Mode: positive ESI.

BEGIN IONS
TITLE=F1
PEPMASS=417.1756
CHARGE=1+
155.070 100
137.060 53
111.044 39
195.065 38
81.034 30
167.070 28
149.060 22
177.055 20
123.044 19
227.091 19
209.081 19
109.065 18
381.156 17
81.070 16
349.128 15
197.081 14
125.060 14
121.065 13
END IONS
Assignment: Likely formula C19H28O10 ([M+H]+, ion C19H29O10+). Confidence 0.91. RT 254 s.
Peaks:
  349.128 C18H21O7+ (loss of CH8O3)
  227.091 C11H15O5+ (loss of C8H14O5)
  209.081 C11H13O4+
  197.081 C10H13O4+
  195.065 C10H11O4+
  177.055 C10H9O3+
  167.070 C9H11O3+
  155.070 C8H11O3+
  149.060 C9H9O2+
  137.060 C8H9O2+
  125.060 C7H9O2+
  123.044 C7H7O2+
  121.065 C8H9O+
  111.044 C6H7O2+
  109.065 C7H9O+
  81.070 C6H9+
  81.034 C5H5O+

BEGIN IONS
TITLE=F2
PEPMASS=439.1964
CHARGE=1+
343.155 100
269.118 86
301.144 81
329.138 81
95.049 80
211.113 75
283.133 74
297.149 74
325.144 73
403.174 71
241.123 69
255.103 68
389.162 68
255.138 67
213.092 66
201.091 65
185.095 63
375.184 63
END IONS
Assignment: Composition C22H31O9+; not identified further. This ion alone may not settle the call. Confidence 0.97. RT 377 s.
Peaks:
  403.174 C22H27O7+ (loss of 2 H2O)
  343.155 C20H23O5+ (loss of C2H8O4)
  329.138 C19H21O5+ (loss of C3H10O4)
  325.144 C20H21O4+ (loss of C2H10O5)
  301.144 C18H21O4+ (loss of C4H10O5)
  297.149 C19H21O3+ (loss of C3H10O6)
  255.138 C17H19O2+ (loss of C5H12O7)
  241.123 C16H17O2+ (loss of C6H14O7)
  213.092 C14H13O2+
  211.113 C15H15O+
  201.091 C13H13O2+
  185.095 C13H13O+
  95.049 C6H7O+

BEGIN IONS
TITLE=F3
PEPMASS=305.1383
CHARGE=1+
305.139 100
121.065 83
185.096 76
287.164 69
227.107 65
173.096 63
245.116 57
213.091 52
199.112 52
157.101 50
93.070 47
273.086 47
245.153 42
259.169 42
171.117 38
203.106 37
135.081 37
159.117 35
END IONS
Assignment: Composition C17H21O5+; not identified further. Confidence 1.00. RT 449 s.
Peaks:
  305.139 C17H21O5+ (precursor)
  227.107 C15H15O2+ (loss of C2H6O3)
  213.091 C14H13O2+ (loss of C3H8O3)
  203.106 C13H15O2+ (loss of C4H6O3)
  199.112 C14H15O+ (loss of C3H6O4)
  185.096 C13H13O+ (loss of C4H8O4)
  173.096 C12H13O+ (loss of C5H8O4)
  171.117 C13H15+ (loss of C4H6O5)
  159.117 C12H15+ (loss of C5H6O5)
  157.101 C12H13+ (loss of C5H8O5)
  135.081 C9H11O+ (loss of C8H10O4)
  121.065 C8H9O+ (loss of C9H12O4)
  93.070 C7H9+

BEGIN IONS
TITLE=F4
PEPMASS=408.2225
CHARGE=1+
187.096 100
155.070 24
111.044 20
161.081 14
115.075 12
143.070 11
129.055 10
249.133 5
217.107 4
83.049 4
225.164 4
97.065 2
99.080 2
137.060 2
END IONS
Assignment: Likely formula C18H30O9 ([M+NH4]+, ion C18H34NO9+). Class: Carboxylic acids and derivatives. Confidence 0.99. RT 509 s.
Possible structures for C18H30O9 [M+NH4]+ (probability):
  COC(=O)CCCCC(=O)OCCOCCOC(=O)CCCCC(=O)OC (in silico), p=16%
  CCCC(C(=O)OC)C(=O)OCCOCCOC(=O)C(CCC)C(=O)OC, p=5%
  COC(=O)C(C(=O)OCCOCCOC(=O)C(C(=O)OC)C(C)C)C(C)C, p=5%
  other, p=74%
Peaks:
  249.133 C11H21O6+ (loss of C7H13NO3)
  217.107 C10H17O5+ (loss of C8H17NO4)
  187.096 C9H15O4+
  161.081 C7H13O4+
  155.070 C8H11O3+
  143.070 C7H11O3+
  129.055 C6H9O3+
  115.075 C6H11O2+
  111.044 C6H7O2+

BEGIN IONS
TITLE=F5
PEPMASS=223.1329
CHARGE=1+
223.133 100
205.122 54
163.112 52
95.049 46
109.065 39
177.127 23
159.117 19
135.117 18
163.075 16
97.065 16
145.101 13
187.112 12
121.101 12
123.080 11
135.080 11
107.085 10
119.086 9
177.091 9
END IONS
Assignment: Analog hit: 2-(6-hydroxy-6-methyloctyl)-2H-furan-5-one | CCC(C)(O)CCCCCC1C=CC(=O)O1 | [M+H-H2O]+ | delta +13.9793 | +O -H2. 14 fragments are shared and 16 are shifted. That gives C13H19O3+. Treat the relationship as a lead only. RT 294 s.
Peaks:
  223.133 C13H19O3+ (precursor)
  205.122 C13H17O2+ (loss of H2O)
  187.112 C13H15O+ (loss of 2 H2O)
  177.127 C12H17O+ (loss of CH2O2)
  163.112 C11H15O+ (loss of C2H4O2)
  163.075 C10H11O2+ (loss of C3H8O)
  145.101 C11H13+ (loss of C2H6O3)
  135.117 C10H15+ (loss of C3H4O3)
  135.080 C9H11O+ (loss of C4H8O2)
  123.080 C8H11O+ (loss of C5H8O2)
  121.101 C9H13+ (loss of C4H6O3)
  119.086 C9H11+ (loss of C4H8O3)
  109.065 C7H9O+ (loss of C6H10O2)
  107.085 C8H11+ (loss of C5H8O3)
  97.065 C6H9O+ (loss of C7H10O2)
  95.049 C6H7O+ (loss of C7H12O2)

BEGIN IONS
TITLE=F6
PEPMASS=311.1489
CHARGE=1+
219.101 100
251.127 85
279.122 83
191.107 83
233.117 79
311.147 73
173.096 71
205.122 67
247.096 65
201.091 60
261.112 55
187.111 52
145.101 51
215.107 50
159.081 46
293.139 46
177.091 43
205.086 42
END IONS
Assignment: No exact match. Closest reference: a known compound, COC(=O)C1=CC(O)C23OOC1CC2(C)CCC3C(C)C ([M+H]+ 297.1697), shifted by +13.9793 (+O -H2). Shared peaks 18, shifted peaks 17. So [M+H]+ of C16H22O6. The link is tentative. RT 444 s.
Peaks:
  311.147 C16H23O6+ (precursor)
  293.139 C16H21O5+ (loss of H2O)
  279.122 C15H19O5+ (loss of CH4O)
  261.112 C15H17O4+ (loss of CH6O2)
  233.117 C14H17O3+ (loss of C2H6O3)
  219.101 C13H15O3+ (loss of C3H8O3)
  215.107 C14H15O2+ (loss of C2H8O4)
  205.122 C13H17O2+ (loss of C3H6O4)
  205.086 C12H13O3+ (loss of C4H10O3)
  201.091 C13H13O2+ (loss of C3H10O4)
  191.107 C12H15O2+ (loss of C4H8O4)
  187.111 C13H15O+ (loss of C3H8O5)
  173.096 C12H13O+ (loss of C4H10O5)
  159.081 C11H11O+ (loss of C5H12O5)
  145.101 C11H13+ (loss of C5H10O6)

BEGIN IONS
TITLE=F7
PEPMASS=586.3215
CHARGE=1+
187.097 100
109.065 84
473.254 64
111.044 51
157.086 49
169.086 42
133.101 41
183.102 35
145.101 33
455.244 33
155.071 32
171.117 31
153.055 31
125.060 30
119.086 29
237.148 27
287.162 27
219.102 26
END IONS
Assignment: Composition C29H48NO11+; not identified further. Confidence 0.99. RT 462 s.
Peaks:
  473.254 C27H37O7+ (loss of C2H11NO4)
  237.148 C14H21O3+
  219.102 C13H15O3+
  187.097 C9H15O4+
  183.102 C10H15O3+
  171.117 C13H15+
  169.086 C9H13O3+
  157.086 C8H13O3+
  155.071 C8H11O3+
  153.055 C8H9O3+
  145.101 C11H13+
  133.101 C10H13+
  125.060 C7H9O2+
  119.086 C9H11+
  111.044 C6H7O2+
  109.065 C7H9O+

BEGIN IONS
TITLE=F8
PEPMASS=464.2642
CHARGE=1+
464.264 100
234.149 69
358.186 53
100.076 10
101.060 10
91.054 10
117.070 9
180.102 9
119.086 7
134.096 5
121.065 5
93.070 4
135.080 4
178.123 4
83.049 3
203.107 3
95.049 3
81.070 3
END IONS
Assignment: Composition C25H38NO7+; not identified further. Confidence 0.93. RT 337 s.
Peaks:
  464.264 C25H38NO7+ (precursor)
  358.186 C17H28NO7+ (loss of C8H10)
  234.149 C14H20NO2+
  203.107 C13H15O2+
  180.102 C10H14NO2+
  178.123 C11H16NO+
  135.080 C9H11O+
  134.096 C9H12N+
  121.065 C8H9O+
  119.086 C9H11+
  117.070 C9H9+
  101.060 C5H9O2+
  100.076 C5H10NO+
  95.049 C6H7O+
  93.070 C7H9+
  91.054 C7H7+
  83.049 C5H7O+
  81.070 C6H9+

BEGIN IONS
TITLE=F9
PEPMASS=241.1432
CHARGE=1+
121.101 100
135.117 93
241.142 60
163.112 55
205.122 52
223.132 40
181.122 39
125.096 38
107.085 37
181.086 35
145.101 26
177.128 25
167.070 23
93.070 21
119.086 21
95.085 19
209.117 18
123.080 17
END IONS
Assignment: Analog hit: 3-Butylidene-6,7-dihydroxy-4,5,6,7-tetrahydro-2-benzofuran-1(3H)-one | CCC=Cc1oc(O)c2c1CCC(O)C2O | [M+H]+ | delta +16.0313 | +CH4. (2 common, 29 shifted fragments) Formula C13H20O4, [M+H]+. The formula is firmer than the structure. RT 504 s.
Peaks:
  241.142 C13H21O4+ (precursor)
  223.132 C13H19O3+ (loss of H2O)
  205.122 C13H17O2+ (loss of 2 H2O)
  181.122 C11H17O2+ (loss of C2H4O2)
  181.086 C10H13O3+ (loss of C3H8O)
  177.128 C12H17O+ (loss of CH2O2 + H2O)
  163.112 C11H15O+ (loss of C2H6O3)
  145.101 C11H13+ (loss of C2H8O4)
  135.117 C10H15+ (loss of C3H6O4)
  125.096 C8H13O+ (loss of C5H8O3)
  123.080 C8H11O+ (loss of C5H10O3)
  121.101 C9H13+ (loss of C4H8O4)
  119.086 C9H11+ (loss of C4H10O4)
  107.085 C8H11+ (loss of C5H10O4)
  95.085 C7H11+ (loss of C6H10O4)
  93.070 C7H9+ (loss of C6H12O4)

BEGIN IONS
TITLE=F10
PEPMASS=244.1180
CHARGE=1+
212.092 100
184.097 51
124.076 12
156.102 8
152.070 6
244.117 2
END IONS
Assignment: Composition C11H18NO5+; not identified further. Class: Carboxylic acids and derivatives. Confidence 1.00. RT 287 s.
Peaks:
  244.117 C11H18NO5+ (precursor)
  212.092 C10H14NO4+ (loss of CH4O)
  184.097 C9H14NO3+ (loss of C2H4O2)
  156.102 C8H14NO2+ (loss of C3H4O3)
  152.070 C8H10NO2+ (loss of C3H8O3)
  124.076 C7H10NO+ (loss of C4H8O4)

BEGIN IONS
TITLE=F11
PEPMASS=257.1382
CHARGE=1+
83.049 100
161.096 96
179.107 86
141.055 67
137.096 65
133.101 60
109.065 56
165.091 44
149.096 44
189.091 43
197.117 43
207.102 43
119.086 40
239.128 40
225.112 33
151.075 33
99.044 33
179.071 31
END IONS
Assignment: Likely formula C13H20O5 ([M+H]+, ion C13H21O5+). Confidence 0.85. RT 359 s.
Peaks:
  239.128 C13H19O4+ (loss of H2O)
  225.112 C12H17O4+ (loss of CH4O)
  207.102 C12H15O3+ (loss of CH6O2)
  197.117 C11H17O3+ (loss of C2H4O2)
  189.091 C12H13O2+ (loss of CH8O3)
  179.107 C11H15O2+ (loss of C2H6O3)
  179.071 C10H11O3+ (loss of C3H10O2)
  165.091 C10H13O2+ (loss of C3H8O3)
  161.096 C11H13O+ (loss of C2H8O4)
  151.075 C9H11O2+ (loss of C4H10O3)
  149.096 C10H13O+ (loss of C3H8O4)
  141.055 C7H9O3+ (loss of C6H12O2)
  137.096 C9H13O+ (loss of C4H8O4)
  133.101 C10H13+ (loss of C3H8O5)
  119.086 C9H11+ (loss of C4H10O5)
  109.065 C7H9O+ (loss of C6H12O4)
  99.044 C5H7O2+ (loss of C8H14O3)
  83.049 C5H7O+ (loss of C8H14O4)

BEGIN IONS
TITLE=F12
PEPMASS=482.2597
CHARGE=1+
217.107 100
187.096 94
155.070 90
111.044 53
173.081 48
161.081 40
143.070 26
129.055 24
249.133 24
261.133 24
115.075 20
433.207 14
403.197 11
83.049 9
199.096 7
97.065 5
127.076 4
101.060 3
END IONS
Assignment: Likely formula C21H36O11 ([M+NH4]+, ion C21H40NO11+). Confidence 0.95. RT 432 s.
Peaks:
  433.207 C20H33O10+ (loss of CH7NO)
  403.197 C19H31O9+ (loss of C2H9NO2)
  261.133 C12H21O6+
  249.133 C11H21O6+
  217.107 C10H17O5+
  199.096 C10H15O4+
  187.096 C9H15O4+
  173.081 C8H13O4+
  161.081 C7H13O4+
  155.070 C8H11O3+
  143.070 C7H11O3+
  129.055 C6H9O3+
  115.075 C6H11O2+
  111.044 C6H7O2+
  97.065 C6H9O+
  83.049 C5H7O+

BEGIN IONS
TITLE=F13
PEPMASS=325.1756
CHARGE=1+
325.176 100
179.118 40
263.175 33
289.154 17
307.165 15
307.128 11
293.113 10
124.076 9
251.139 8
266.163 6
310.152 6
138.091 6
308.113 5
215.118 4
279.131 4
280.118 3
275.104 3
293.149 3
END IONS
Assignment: Composition C16H25N2O5+; not identified further. Confidence 0.91. RT 215 s.
Peaks:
  325.176 C16H25N2O5+ (precursor)
  310.152 C15H22N2O5+•
  307.165 C16H23N2O4+ (loss of H2O)
  293.149 C15H21N2O4+ (loss of CH4O)
  289.154 C16H21N2O3+ (loss of 2 H2O)
  280.118 C14H18NO5+ (loss of C2H7N)
  266.163 C14H22N2O3+•
  263.175 C15H23N2O2+ (loss of CH2O3)
  251.139 C13H19N2O3+ (loss of C3H6O2)
  215.118 C13H15N2O+ (loss of C3H10O4)
  179.118 C10H15N2O+ (loss of C6H10O4)
  138.091 C8H12NO+ (loss of C8H13NO4)
  124.076 C7H10NO+

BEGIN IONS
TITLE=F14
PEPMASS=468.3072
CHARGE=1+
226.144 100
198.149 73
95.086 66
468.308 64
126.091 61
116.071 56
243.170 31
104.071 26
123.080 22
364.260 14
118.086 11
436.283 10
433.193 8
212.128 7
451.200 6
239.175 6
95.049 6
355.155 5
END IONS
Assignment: Composition C24H42N3O6+; not identified further. Confidence 0.91. RT 386 s.
Peaks:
  468.308 C24H42N3O6+ (precursor)
  364.260 C20H34N3O3+ (loss of C4H8O3)
  243.170 C12H23N2O3+
  239.175 C13H23N2O2+
  226.144 C12H20NO3+
  212.128 C11H18NO3+
  198.149 C11H20NO2+
  126.091 C7H12NO+
  123.080 C8H11O+
  118.086 C5H12NO2+
  116.071 C5H10NO2+
  104.071 C4H10NO2+
  95.086 C7H11+
  95.049 C6H7O+

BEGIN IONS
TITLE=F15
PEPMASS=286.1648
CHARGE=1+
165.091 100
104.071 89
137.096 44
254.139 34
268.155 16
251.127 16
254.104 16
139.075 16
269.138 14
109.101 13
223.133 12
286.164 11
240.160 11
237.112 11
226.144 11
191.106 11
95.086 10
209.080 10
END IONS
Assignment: Composition C14H24NO5+; not identified further. Confidence 0.99. RT 349 s.
Peaks:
  286.164 C14H24NO5+ (precursor)
  269.138 C14H21O5+ (loss of NH3)
  268.155 C14H22NO4+ (loss of H2O)
  254.139 C13H20NO4+ (loss of CH4O)
  251.127 C14H19O4+ (loss of H2O + NH3)
  240.160 C13H22NO3+ (loss of CH2O2)
  237.112 C13H17O4+ (loss of CH7NO)
  226.144 C12H20NO3+ (loss of C2H4O2)
  223.133 C13H19O3+ (loss of CH5NO2)
  209.080 C11H13O4+ (loss of C3H11NO)
  191.106 C12H15O2+ (loss of C2H9NO3)
  165.091 C10H13O2+ (loss of C4H11NO3)
  139.075 C8H11O2+ (loss of C6H13NO3)
  137.096 C9H13O+ (loss of C5H11NO4)
  109.101 C8H13+ (loss of C6H11NO5)
  104.071 C4H10NO2+ (loss of C10H14O3)
  95.086 C7H11+ (loss of C7H13NO5)

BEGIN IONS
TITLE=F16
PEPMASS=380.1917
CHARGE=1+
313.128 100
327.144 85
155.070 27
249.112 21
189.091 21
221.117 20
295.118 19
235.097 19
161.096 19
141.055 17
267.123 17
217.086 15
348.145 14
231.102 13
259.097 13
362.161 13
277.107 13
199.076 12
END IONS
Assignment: Likely formula C16H26O9 ([M+NH4]+, ion C16H30NO9+). Confidence 0.97. RT 308 s.
Peaks:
  327.144 C16H23O7+ (loss of 2 H2O + NH3)
  313.128 C15H21O7+ (loss of CH9NO2)
  295.118 C15H19O6+ (loss of CH11NO3)
  277.107 C15H17O5+ (loss of CH13NO4)
  267.123 C14H19O5+ (loss of C2H11NO4)
  249.112 C14H17O4+ (loss of C2H13NO5)
  235.097 C13H15O4+ (loss of C3H15NO5)
  231.102 C14H15O3+ (loss of C2H15NO6)
  221.117 C13H17O3+ (loss of C3H13NO6)
  217.086 C13H13O3+ (loss of C3H17NO6)
  199.076 C13H11O2+ (loss of C3H19NO7)
  189.091 C12H13O2+ (loss of C4H17NO7)
  161.096 C11H13O+
  155.070 C8H11O3+
  141.055 C7H9O3+

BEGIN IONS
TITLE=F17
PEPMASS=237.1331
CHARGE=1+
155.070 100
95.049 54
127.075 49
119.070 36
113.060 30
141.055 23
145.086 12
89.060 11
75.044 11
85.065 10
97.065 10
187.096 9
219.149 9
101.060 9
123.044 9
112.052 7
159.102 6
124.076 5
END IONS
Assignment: Likely formula C10H20O6 ([M+H]+, ion C10H21O6+). Confidence 0.99. RT 213 s.
Peaks:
  187.096 C9H15O4+ (loss of CH6O2)
  159.102 C8H15O3+ (loss of C2H6O3)
  155.070 C8H11O3+ (loss of C2H10O3)
  145.086 C7H13O3+ (loss of C3H8O3)
  141.055 C7H9O3+ (loss of C3H12O3)
  127.075 C7H11O2+ (loss of C3H10O4)
  123.044 C7H7O2+ (loss of C3H14O4)
  119.070 C5H11O3+ (loss of C5H10O3)
  113.060 C6H9O2+ (loss of C4H12O4)
  101.060 C5H9O2+ (loss of C5H12O4)
  97.065 C6H9O+ (loss of C4H12O5)
  95.049 C6H7O+ (loss of C4H14O5)
  89.060 C4H9O2+ (loss of C6H12O4)
  85.065 C5H9O+ (loss of C5H12O5)
  75.044 C3H7O2+ (loss of C7H14O4)

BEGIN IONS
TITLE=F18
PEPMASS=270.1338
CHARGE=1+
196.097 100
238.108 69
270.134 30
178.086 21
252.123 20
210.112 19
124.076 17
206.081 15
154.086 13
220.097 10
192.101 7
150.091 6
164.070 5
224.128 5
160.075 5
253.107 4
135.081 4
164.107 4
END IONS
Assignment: Composition C13H20NO5+; not identified further. Confidence 1.00. RT 296 s.
Peaks:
  270.134 C13H20NO5+ (precursor)
  253.107 C13H17O5+ (loss of NH3)
  252.123 C13H18NO4+ (loss of H2O)
  238.108 C12H16NO4+ (loss of CH4O)
  224.128 C12H18NO3+ (loss of CH2O2)
  220.097 C12H14NO3+ (loss of CH6O2)
  210.112 C11H16NO3+ (loss of C2H4O2)
  206.081 C11H12NO3+ (loss of C2H8O2)
  196.097 C10H14NO3+ (loss of C3H6O2)
  192.101 C11H14NO2+ (loss of C2H6O3)
  178.086 C10H12NO2+ (loss of C3H8O3)
  164.107 C10H14NO+ (loss of C3H6O4)
  164.070 C9H10NO2+ (loss of C4H10O3)
  160.075 C10H10NO+ (loss of C3H10O4)
  154.086 C8H12NO2+ (loss of C5H8O3)
  150.091 C9H12NO+ (loss of C4H8O4)
  135.081 C9H11O+ (loss of C4H9NO4)
  124.076 C7H10NO+ (loss of C6H10O4)

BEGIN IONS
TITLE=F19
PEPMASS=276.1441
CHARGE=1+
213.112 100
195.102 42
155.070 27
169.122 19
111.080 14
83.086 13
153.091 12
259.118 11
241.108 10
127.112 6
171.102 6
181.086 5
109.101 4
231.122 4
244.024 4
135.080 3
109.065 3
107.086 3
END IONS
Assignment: Composition C12H22NO6+; not identified further. Confidence 1.00. RT 258 s.
Peaks:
  259.118 C12H19O6+ (loss of NH3)
  241.108 C12H17O5+ (loss of H2O + NH3)
  231.122 C11H19O5+ (loss of CH3NO)
  213.112 C11H17O4+ (loss of CH5NO2)
  195.102 C11H15O3+ (loss of CH7NO3)
  181.086 C10H13O3+ (loss of C2H9NO3)
  171.102 C9H15O3+ (loss of C3H7NO3)
  169.122 C10H17O2+ (loss of C2H5NO4)
  155.070 C8H11O3+ (loss of C4H11NO3)
  153.091 C9H13O2+ (loss of C3H9NO4)
  127.112 C8H15O+ (loss of C4H7NO5)
  111.080 C7H11O+ (loss of C5H11NO5)
  109.101 C8H13+ (loss of C4H9NO6)
  83.086 C6H11+ (loss of C6H11NO6)

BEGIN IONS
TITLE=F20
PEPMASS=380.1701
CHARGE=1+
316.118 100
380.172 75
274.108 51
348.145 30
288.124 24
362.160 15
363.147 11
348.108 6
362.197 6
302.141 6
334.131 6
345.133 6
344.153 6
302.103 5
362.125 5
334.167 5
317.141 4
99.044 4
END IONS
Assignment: Composition C19H26NO7+; not identified further. Confidence 0.99. RT 284 s.
Peaks:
  380.172 C19H26NO7+ (precursor)
  362.160 C19H24NO6+ (loss of H2O)
  345.133 C19H21O6+ (loss of H2O + NH3)
  316.118 C17H18NO5+ (loss of C2H8O2)
  302.103 C16H16NO5+ (loss of C3H10O2)
  288.124 C16H18NO4+ (loss of C3H8O3)
  274.108 C15H16NO4+ (loss of C4H10O3)
  99.044 C5H7O2+

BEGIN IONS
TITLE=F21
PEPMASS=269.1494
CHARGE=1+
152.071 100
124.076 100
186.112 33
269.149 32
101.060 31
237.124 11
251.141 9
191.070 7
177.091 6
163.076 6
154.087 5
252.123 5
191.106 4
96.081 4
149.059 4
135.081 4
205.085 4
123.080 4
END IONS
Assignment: Ion formula probably C13H21N2O4+. Confidence 0.72. RT 238 s.
Peaks:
  269.149 C13H21N2O4+ (precursor)
  252.123 C13H18NO4+ (loss of NH3)
  237.124 C12H17N2O3+ (loss of CH4O)
  191.106 C12H15O2+ (loss of CH6N2O2)
  191.070 C11H11O3+ (loss of C2H10N2O)
  186.112 C9H16NO3+ (loss of C4H5NO)
  177.091 C11H13O2+ (loss of C2H8N2O2)
  163.076 C10H11O2+ (loss of C3H10N2O2)
  154.087 C8H12NO2+ (loss of C5H9NO2)
  152.071 C8H10NO2+ (loss of C5H11NO2)
  149.059 C9H9O2+ (loss of C4H12N2O2)
  124.076 C7H10NO+ (loss of C6H11NO3)
  101.060 C5H9O2+ (loss of C8H12N2O2)
  96.081 C6H10N+ (loss of C7H11NO4)

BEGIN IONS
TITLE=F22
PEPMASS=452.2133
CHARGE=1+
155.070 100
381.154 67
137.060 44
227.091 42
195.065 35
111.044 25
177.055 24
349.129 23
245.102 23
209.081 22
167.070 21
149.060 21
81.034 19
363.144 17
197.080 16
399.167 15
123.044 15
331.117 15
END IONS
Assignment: Likely formula C19H30O11 ([M+NH4]+, ion C19H34NO11+). Confidence 1.00. RT 252 s.
Peaks:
  381.154 C19H25O8+ (loss of H9NO3)
  363.144 C19H23O7+ (loss of H11NO4)
  349.129 C18H21O7+ (loss of CH13NO4)
  245.102 C11H17O6+
  227.091 C11H15O5+
  209.081 C11H13O4+
  197.080 C10H13O4+
  195.065 C10H11O4+
  177.055 C10H9O3+
  167.070 C9H11O3+
  155.070 C8H11O3+
  149.060 C9H9O2+
  137.060 C8H9O2+
  123.044 C7H7O2+
  111.044 C6H7O2+
  81.034 C5H5O+

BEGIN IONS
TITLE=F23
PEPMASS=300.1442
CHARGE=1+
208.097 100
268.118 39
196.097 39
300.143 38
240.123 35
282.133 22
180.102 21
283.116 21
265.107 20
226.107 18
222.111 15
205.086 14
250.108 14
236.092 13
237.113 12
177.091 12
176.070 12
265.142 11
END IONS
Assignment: Composition C14H22NO6+; not identified further. Confidence 1.00. RT 288 s.
Peaks:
  300.143 C14H22NO6+ (precursor)
  282.133 C14H20NO5+ (loss of H2O)
  268.118 C13H18NO5+ (loss of CH4O)
  265.107 C14H17O5+ (loss of H2O + NH3)
  250.108 C13H16NO4+ (loss of CH6O2)
  240.123 C12H18NO4+ (loss of C2H4O2)
  237.113 C13H17O4+ (loss of CH5NO2)
  236.092 C12H14NO4+ (loss of C2H8O2)
  226.107 C11H16NO4+ (loss of C3H6O2)
  222.111 C12H16NO3+ (loss of C2H6O3)
  208.097 C11H14NO3+ (loss of C3H8O3)
  205.086 C12H13O3+ (loss of C2H9NO3)
  196.097 C10H14NO3+ (loss of C4H8O3)
  180.102 C10H14NO2+ (loss of C4H8O4)
  177.091 C11H13O2+ (loss of C3H9NO4)

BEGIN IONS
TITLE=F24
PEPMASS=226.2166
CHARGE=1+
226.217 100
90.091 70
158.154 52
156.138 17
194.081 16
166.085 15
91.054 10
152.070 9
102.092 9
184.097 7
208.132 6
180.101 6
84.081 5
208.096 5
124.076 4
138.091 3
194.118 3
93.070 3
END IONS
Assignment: Composition C14H28NO+; not identified further. Confidence 0.93. RT 295 s.
Peaks:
  226.217 C14H28NO+ (precursor)
  158.154 C9H20NO+ (loss of C5H8)
  156.138 C9H18NO+ (loss of C5H10)
  102.092 C5H12NO+ (loss of C9H16)
  93.070 C7H9+ (loss of C7H19NO)
  91.054 C7H7+ (loss of C7H21NO)
  90.091 C4H12NO+ (loss of C10H16)
  84.081 C5H10N+ (loss of C9H18O)

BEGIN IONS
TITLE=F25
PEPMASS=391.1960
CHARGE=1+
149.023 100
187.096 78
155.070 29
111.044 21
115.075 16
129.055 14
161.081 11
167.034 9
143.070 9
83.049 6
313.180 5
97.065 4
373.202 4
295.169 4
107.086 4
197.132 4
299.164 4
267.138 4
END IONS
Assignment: Likely formula C18H30O9 ([M+H]+, ion C18H31O9+). Class: Carboxylic acids and derivatives. Confidence 0.93. RT 512 s.
Possible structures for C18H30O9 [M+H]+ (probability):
  COC(=O)CCCCC(=O)OCCOCCOC(=O)CCCCC(=O)OC (in silico), p=16%
  CCCC(C(=O)OC)C(=O)OCCOCCOC(=O)C(CCC)C(=O)OC, p=8%
  COC(=O)C(C(=O)OCCOCCOC(=O)C(C(=O)OC)C(C)C)C(C)C, p=5%
  CCC(C)(C(=O)OC)C(=O)OCCOCCOC(=O)C(C)(CC)C(=O)OC, p=4%
  other, p=67%
Peaks:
  187.096 C9H15O4+
  167.034 C8H7O4+
  161.081 C7H13O4+
  155.070 C8H11O3+
  149.023 C8H5O3+
  143.070 C7H11O3+
  129.055 C6H9O3+
  115.075 C6H11O2+
  111.044 C6H7O2+
  107.086 C8H11+
  97.065 C6H9O+
  83.049 C5H7O+

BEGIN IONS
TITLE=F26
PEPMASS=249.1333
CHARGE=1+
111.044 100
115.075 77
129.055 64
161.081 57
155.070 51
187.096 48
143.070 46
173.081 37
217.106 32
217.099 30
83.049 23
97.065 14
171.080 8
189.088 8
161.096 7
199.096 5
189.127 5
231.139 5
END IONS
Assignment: Likely formula C11H20O6 ([M+H]+, ion C11H21O6+). Confidence 0.97. RT 290 s.
Possible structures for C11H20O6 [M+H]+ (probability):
  6-O-[2-(2-hydroxyethoxy)ethyl] 1-O-methyl hexanedioate, COC(=O)CCCCC(=O)OCCOCCO (in silico), p=13%
  O=C(O)CCCCCC(=O)OCCOCCO (in silico), p=4%
  other, p=83%
Peaks:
  217.106 C10H17O5+ (loss of CH4O)
  199.096 C10H15O4+ (loss of CH6O2)
  187.096 C9H15O4+ (loss of C2H6O2)
  173.081 C8H13O4+ (loss of C3H8O2)
  161.081 C7H13O4+ (loss of C4H8O2)
  155.070 C8H11O3+ (loss of C3H10O3)
  143.070 C7H11O3+ (loss of C4H10O3)
  129.055 C6H9O3+ (loss of C5H12O3)
  115.075 C6H11O2+ (loss of C5H10O4)
  111.044 C6H7O2+ (loss of C5H14O4)
  97.065 C6H9O+ (loss of C5H12O5)
  83.049 C5H7O+ (loss of C6H14O5)

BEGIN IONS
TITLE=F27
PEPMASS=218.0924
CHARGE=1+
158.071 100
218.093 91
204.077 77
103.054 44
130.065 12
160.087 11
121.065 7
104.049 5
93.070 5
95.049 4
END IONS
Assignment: Likely formula C11H11N3O2 ([M+H]+, ion C11H12N3O2+). Class: Diazanaphthalenes. Confidence 0.96. RT 360 s.
Possible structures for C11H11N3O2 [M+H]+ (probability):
  COC(=O)c1nnc2cc(C)c(C)cc2n1 (in silico), p=14%
  other, p=86%
Peaks:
  218.093 C11H12N3O2+ (precursor)
  204.077 C10H10N3O2+ (loss of CH2)
  160.087 C9H10N3+ (loss of C2H2O2)
  158.071 C9H8N3+ (loss of C2H4O2)
  130.065 C9H8N+ (loss of C2H4N2O2)
  121.065 C8H9O+ (loss of C3H3N3O)
  104.049 C7H6N+ (loss of C4H6N2O2)
  103.054 C8H7+ (loss of C3H5N3O2)
  93.070 C7H9+ (loss of C4H3N3O2)

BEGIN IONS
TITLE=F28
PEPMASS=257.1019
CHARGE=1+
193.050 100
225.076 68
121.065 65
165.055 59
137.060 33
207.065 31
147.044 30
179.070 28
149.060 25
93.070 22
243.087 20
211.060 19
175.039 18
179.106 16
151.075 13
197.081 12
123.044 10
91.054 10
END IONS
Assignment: Likely formula C12H16O6 ([M+H]+, ion C12H17O6+). Confidence 0.99. RT 331 s.
Peaks:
  243.087 C11H15O6+ (loss of CH2)
  225.076 C11H13O5+ (loss of CH4O)
  211.060 C10H11O5+ (loss of C2H6O)
  207.065 C11H11O4+ (loss of CH6O2)
  197.081 C10H13O4+ (loss of C2H4O2)
  193.050 C10H9O4+ (loss of C2H8O2)
  179.106 C11H15O2+ (loss of CH2O4)
  179.070 C10H11O3+ (loss of C2H6O3)
  175.039 C10H7O3+ (loss of C2H10O3)
  165.055 C9H9O3+ (loss of C3H8O3)
  151.075 C9H11O2+ (loss of C3H6O4)
  149.060 C9H9O2+ (loss of C3H8O4)
  147.044 C9H7O2+ (loss of C3H10O4)
  137.060 C8H9O2+ (loss of C4H8O4)
  123.044 C7H7O2+ (loss of C5H10O4)
  121.065 C8H9O+ (loss of C4H8O5)
  93.070 C7H9+ (loss of C5H8O6)
  91.054 C7H7+ (loss of C5H10O6)

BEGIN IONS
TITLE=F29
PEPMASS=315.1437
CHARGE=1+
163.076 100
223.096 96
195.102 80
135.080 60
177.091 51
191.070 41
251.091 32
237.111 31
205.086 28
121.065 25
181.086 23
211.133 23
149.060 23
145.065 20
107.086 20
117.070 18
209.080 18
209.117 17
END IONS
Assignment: Ion formula probably C15H23O7+. Confidence 0.56. RT 402 s.
Peaks:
  251.091 C13H15O5+ (loss of C2H8O2)
  223.096 C12H15O4+ (loss of C3H8O3)
  211.133 C12H19O3+ (loss of C3H4O4)
  209.117 C12H17O3+ (loss of C3H6O4)
  209.080 C11H13O4+ (loss of C4H10O3)
  205.086 C12H13O3+ (loss of C3H10O4)
  195.102 C11H15O3+ (loss of C4H8O4)
  181.086 C10H13O3+ (loss of C5H10O4)
  177.091 C11H13O2+ (loss of C4H10O5)
  163.076 C10H11O2+ (loss of C5H12O5)
  149.060 C9H9O2+ (loss of C6H14O5)
  145.065 C10H9O+ (loss of C5H14O6)
  135.080 C9H11O+ (loss of C6H12O6)
  121.065 C8H9O+ (loss of C7H14O6)
  117.070 C9H9+ (loss of C6H14O7)
  107.086 C8H11+

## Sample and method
Source given for the study: environmental samples
Instrument: Q Exactive
Extract: solid phase extraction (PPL), methanol
Method: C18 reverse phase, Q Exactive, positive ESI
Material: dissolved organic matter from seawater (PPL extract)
Title: Lab ETNP 2017 and 2018
